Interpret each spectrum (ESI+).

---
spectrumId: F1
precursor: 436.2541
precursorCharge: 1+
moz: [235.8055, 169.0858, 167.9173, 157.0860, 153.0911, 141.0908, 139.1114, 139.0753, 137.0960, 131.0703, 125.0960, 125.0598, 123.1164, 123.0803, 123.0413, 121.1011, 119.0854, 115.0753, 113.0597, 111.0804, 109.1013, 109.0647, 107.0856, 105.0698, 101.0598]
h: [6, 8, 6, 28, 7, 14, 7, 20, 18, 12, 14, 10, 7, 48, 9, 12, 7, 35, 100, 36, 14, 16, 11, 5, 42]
label: [null, "C9H13O3+", null, "C8H13O3+", "C9H13O2+", "C8H13O2+", "C9H15O+", "C8H11O2+", "C9H13O+", "C6H11O3+", "C8H13O+", "C7H9O2+", "C9H15+", "C8H11O+", null, "C9H13+", "C9H11+", "C6H11O2+", "C6H9O2+", "C7H11O+", "C8H13+", "C7H9O+", "C8H11+", "C8H9+", "C5H9O2+"]
Interpretation: Likely formula C20H34O9 ([M+NH4]+, ion C20H38NO9+). RT 364 s.

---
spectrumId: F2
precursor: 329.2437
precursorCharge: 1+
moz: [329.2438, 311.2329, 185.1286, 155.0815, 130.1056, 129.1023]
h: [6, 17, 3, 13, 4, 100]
label: ["C17H33N2O4+ precursor", "C17H31N2O3+", null, "C7H11N2O2+", null, "C6H13N2O+"]
Interpretation: Likely formula C17H32N2O4 ([M+H]+, ion C17H33N2O4+). RT 210 s.

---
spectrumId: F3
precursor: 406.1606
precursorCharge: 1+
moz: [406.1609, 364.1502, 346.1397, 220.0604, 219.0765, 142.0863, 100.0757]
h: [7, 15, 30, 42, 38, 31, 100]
label: ["C19H24N3O7+ precursor", "C17H22N3O6+", "C17H20N3O5+", "C11H10NO4+", "C11H11N2O3+", "C7H12NO2+", "C5H10NO+"]
Interpretation: Likely formula C19H23N3O7 ([M+H]+, ion C19H24N3O7+). RT 285 s.
Chance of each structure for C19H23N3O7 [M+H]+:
  CC(=O)N(O)CCCCC(NC(=O)c1nc(-c2ccccc2O)oc1C)C(=O)O (in silico) 0.15
  COC(=O)C(CCCCN(O)C=O)NC(=O)c1nc(-c2ccccc2O)oc1C 0.07
  COc1cc(C(=O)NC(CCCCN(O)C(C)=O)C(=O)O)nc2c(O)cccc12 (in silico) 0.04
  none of these 0.74

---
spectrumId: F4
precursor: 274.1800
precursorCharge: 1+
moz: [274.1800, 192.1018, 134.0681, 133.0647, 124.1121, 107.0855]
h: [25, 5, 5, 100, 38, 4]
label: ["C17H24NO2+ precursor", "C11H14NO2+", null, "C9H9O+", "C8H14N+", "C8H11+"]
Interpretation: Best formula C17H23NO2 as [M+H]+; not identified further. RT 355 s.

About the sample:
Species: Streptomyces sp.
Mass spectrometer: Q Exactive
Preparation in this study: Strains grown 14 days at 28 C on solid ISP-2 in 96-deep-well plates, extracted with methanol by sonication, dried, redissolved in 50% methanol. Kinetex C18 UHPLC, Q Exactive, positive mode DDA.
Extract: methanol
Time: 14 days
Material: culture extract
Medium: ISP-2 agar
Method: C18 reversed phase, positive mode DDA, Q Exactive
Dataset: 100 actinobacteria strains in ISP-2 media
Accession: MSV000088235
